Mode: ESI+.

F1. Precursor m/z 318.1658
86.097 100 C5H12N+
229.118 27 C10H17N2O4+ (C3H7NO2 lost)
201.124 13 C9H17N2O3+
205.082 11 C7H13N2O5+
84.960 6
183.113 5 C9H15N2O2+
88.040 5 C3H6NO2+
124.039 4 C6H6NO2+
90.055 3
149.941 3
Annotation?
Ion C13H24N3O6+, likely [M+H]+ of C13H23N3O6; structure open. RT 50 s.
Structure candidates for C13H23N3O6 [M+H]+, most likely first: Ile-Asp-Ala, CCC(C)C(N)C(=O)NC(CC(=O)O)C(=O)NC(C)C(=O)O 0.43 | Leu-Asp-Ala, CC(C)CC(N)C(=O)NC(CC(=O)O)C(=O)NC(C)C(=O)O 0.09 | not listed 0.48

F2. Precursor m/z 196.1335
154.123 100 C9H16NO+ (C2H2O lost)
137.096 56 C9H13O+ (C2H5NO lost)
109.065 56 C7H9O+ (C4H9NO lost)
109.101 19 C8H13+ (C3H5NO2 lost)
136.112 11 C9H14N+ (C2H4O2 lost)
196.133 11 C11H18NO2+ (precursor)
60.045 7 C2H6NO+
67.055 4 C5H7+
119.086 4
81.070 3
Best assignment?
Ion formula C11H18NO2+; adduct and structure open. RT 205 s.

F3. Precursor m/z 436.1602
243.102 100 C15H15O3+
123.044 87 C7H7O2+
133.065 74 C9H9O+
107.049 72 C7H7O+
308.104 28 C19H16O4+•
383.112 19
141.018 16 C6H5O4+
73.029 9 C3H5O2+
85.029 9 C4H5O2+
147.044 9 C9H7O2+
Best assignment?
Ion C21H26NO9+, likely [M+NH4]+ of C21H22O9; structure open. RT 230 s.
Structure candidates for C21H22O9 [M+NH4]+, most likely first: Equol 7-O-glucuronide, O=C(O)C1OC(Oc2ccc3c(c2)OCC(c2ccc(O)cc2)C3)C(O)C(O)C1O 0.27 | Equol 4'-O-glucuronide, O=C(O)C1OC(Oc2ccc(C3COc4cc(O)ccc4C3)cc2)C(O)C(O)C1O 0.09 | not listed 0.64

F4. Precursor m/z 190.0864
130.065 100 C9H8N+ (C2H4O2 lost)
148.977 31
166.989 29
172.076 15 C11H10NO+ (H2O lost)
55.019 12 C3H3O+
130.967 11
190.085 9 C11H12NO2+ (precursor)
90.948 8
121.966 7
141.970 7
Which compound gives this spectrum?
Ion C11H12NO2+, likely [M+H]+ of C11H11NO2; structure open. RT 258 s.
Structure candidates for C11H11NO2 [M+H]+, most likely first: Indole-3-propionic acid, O=C(O)CCc1c[nH]c2ccccc12 0.46 | not listed 0.54

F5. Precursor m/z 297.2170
195.149 100 C11H19N2O+
279.206 38
178.123 29 C11H16NO+
297.217 6 C16H29N2O3+ (precursor)
161.097 6 C11H13O+
150.128 6 C10H16N+
57.071 6 C4H9+
279.230 3
232.926 3
135.117 3
What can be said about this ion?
Ion formula C16H29N2O3+; adduct and structure open. RT 301 s.

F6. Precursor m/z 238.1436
178.123 100 C11H16NO+ (C2H4O2 lost)
238.144 82 C13H20NO3+ (precursor)
136.112 14 C9H14N+
109.065 13 C7H9O+
148.076 5 C9H10NO+ (C4H10O2 lost)
137.097 4 C9H13O+
119.086 4 C9H11+
150.127 3
116.962 3
108.081 2
What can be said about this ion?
Ion C13H20NO3+, likely [M+H]+ of C13H19NO3; structure open. RT 316 s.

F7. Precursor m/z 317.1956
111.044 100 C6H7O2+
101.060 92 C5H9O2+
129.055 60 C6H9O3+
153.128 48 C10H17O+
171.139 47 C10H19O2+
70.094 41
69.071 41 C5H9+
55.055 40 C4H7+
147.065 37 C6H11O4+
135.117 34 C10H15+
Best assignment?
Ion C16H29O6+, likely [M+H]+ of C16H28O6; structure open. RT 324 s.

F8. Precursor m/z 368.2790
85.029 100 C4H5O2+
368.279 66 C21H38NO4+ (precursor)
60.081 16 C3H10N+
149.023 5 C8H5O3+
81.071 4 C6H9+
140.098 2
69.071 2
63.949 2
202.937 2
110.850 2
Best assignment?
Ion formula C21H38NO4+; adduct and structure open. Likely class: Fatty Acyls. RT 333 s.

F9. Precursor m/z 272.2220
254.211 100 C15H28NO2+ (H2O lost)
95.086 24 C7H11+
254.248 21
57.071 17 C4H9+
69.070 17 C5H9+
81.071 14 C6H9+
58.066 13 C3H8N+
104.071 12 C4H10NO2+
109.102 11 C8H13+
67.055 11 C5H7+
Best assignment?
Ion C15H30NO3+, likely [M+H]+ of C15H29NO3; structure open. RT 335 s.
Structure candidates for C15H29NO3 [M+H]+, most likely first: 15-amino-15-oxopentadecanoic acid, NC(=O)CCCCCCCCCCCCCC(=O)O (in silico) 0.11 | N-Dodecanoyl-N-methylglycine, CCCCCCCCCCCC(=O)N(C)CC(=O)O 0.06 | not listed 0.83

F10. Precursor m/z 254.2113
95.086 100 C7H11+
67.055 61 C5H7+
109.102 56 C8H13+
81.070 50 C6H9+
69.071 33 C5H9+
87.045 27 C4H7O2+
254.212 25 C15H28NO2+ (precursor)
237.185 24 C15H25O2+ (NH3 lost)
121.101 23 C9H13+
55.055 23 C4H7+
Best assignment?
Ion formula C15H28NO2+; adduct and structure open. RT 351 s.

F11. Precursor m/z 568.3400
104.107 100 C5H14NO+
184.073 100 C5H15NO4P+
86.097 58 C5H12N+
125.000 32 C2H6O4P+
568.339 28 C30H51NO7P+ (precursor)
60.082 18
71.074 7
550.329 6
98.985 4 H4O4P+
509.267 3
What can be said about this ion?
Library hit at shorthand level: LPC 22:6 | C30H50NO7P | [M+H]+. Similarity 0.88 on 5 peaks. RT 391 s.

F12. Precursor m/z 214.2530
214.253 100 C14H32N+ (precursor)
57.071 13 C4H9+
102.092 5
95.086 4
71.086 4 C5H11+
88.076 3
85.102 3 C6H13+
116.107 1
67.055 1
58.029 1
Annotation?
Ion formula C14H32N+; adduct and structure open. RT 406 s.

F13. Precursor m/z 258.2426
258.242 100 C15H32NO2+ (precursor)
230.248 74 C14H32NO+ (CO lost)
240.232 33 C15H30NO+ (H2O lost)
57.071 26 C4H9+
212.238 17 C14H30N+ (CH2O2 lost)
58.066 16 C3H8N+
72.045 9 C3H6NO+
62.061 8 C2H8NO+
71.086 5 C5H11+
194.057 4
What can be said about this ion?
Ion C15H32NO2+, likely [M+H]+ of C15H31NO2; structure open. Likely class: Carboxylic acids and derivatives. RT 409 s.
Structure candidates for C15H31NO2 [M+H]+, most likely first: CCCCCCCCCCCCN(C=O)CCO (in silico) 0.20 | not listed 0.80

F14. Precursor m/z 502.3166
133.101 100 C10H13+
86.097 24
189.112 22 C9H17O4+
91.055 20 C7H7+
149.097 20 C10H13O+
70.910 15
171.102 9 C9H15O3+
153.091 6 C9H13O2+
127.075 6 C7H11O2+
81.070 6 C6H9+
Best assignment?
Ion formula C29H44NO6+; adduct and structure open. RT 463 s.

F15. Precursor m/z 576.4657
105.001 100 C3H5O2S+
73.029 32 C3H5O2+
57.071 26 C4H9+
71.086 19 C5H11+
531.408 18 C30H59O5S+ (C2H7N lost)
345.209 14
85.102 13 C6H13+
77.006 11 C2H5OS+
273.188 9 C15H29O2S+
111.117 8 C8H15+
Best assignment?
Ion formula C32H66NO5S+; adduct and structure open. Likely class: Carboxylic acids and derivatives. RT 599 s.

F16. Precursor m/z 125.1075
83.061 100 C4H7N2+ (C3H6 lost)
125.107 78 C7H13N2+ (precursor)
108.081 26 C7H10N+ (NH3 lost)
82.066 23 C5H8N+ (C2H5N lost)
84.056 18
84.045 18
84.081 18 C5H10N+ (C2H3N lost)
84.064 13
97.076 13 C5H9N2+ (C2H4 lost)
56.050 10 C3H6N+ (C4H7N lost)
Best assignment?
Ion formula C7H13N2+; adduct and structure open. RT 650 s.

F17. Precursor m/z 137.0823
137.082 100 C6H9N4+ (precursor)
110.071 27 C5H8N3+ (HCN lost)
96.056 25 C4H6N3+ (C2H3N lost)
95.061 22 C5H7N2+ (CH2N2 lost)
69.045 12 C3H5N2+ (C3H4N2 lost)
97.064 9
68.050 8 C4H6N+ (C2H3N3 lost)
110.079 7
70.066 6 C4H8N+ (C2HN3 lost)
54.035 5 C3H4N+ (C3H5N3 lost)
What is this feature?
Ion formula C6H9N4+; adduct and structure open. RT 690 s.

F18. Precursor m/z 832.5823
86.097 100 C5H12N+
146.982 86 C2H5NaO4P+
649.516 75
184.073 42
773.508 34 C43H75NaO8P+ (C3H9N lost)
832.581 25 C46H84NNaO8P+ (precursor)
71.074 22
91.055 19 C7H7+
67.055 19
81.070 18 C6H9+
What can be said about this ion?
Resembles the [M+Na]+ spectrum of PC 36:4 (m/z 804.5514); the precursor differs by +C2H4. Likely C46H84NO8P, observed as [M+Na]+. The link is tentative. RT 726 s.

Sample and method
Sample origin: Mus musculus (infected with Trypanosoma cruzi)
Acquired on: Q Exactive
Health: acute Chagas disease
Method: polar C18, positive mode, Q Exactive
Material: blood plasma
Treatment: vehicle
Extract: methanol (100%)
Latitude and longitude as deposited: 35.19 N, 97.44 W
Study: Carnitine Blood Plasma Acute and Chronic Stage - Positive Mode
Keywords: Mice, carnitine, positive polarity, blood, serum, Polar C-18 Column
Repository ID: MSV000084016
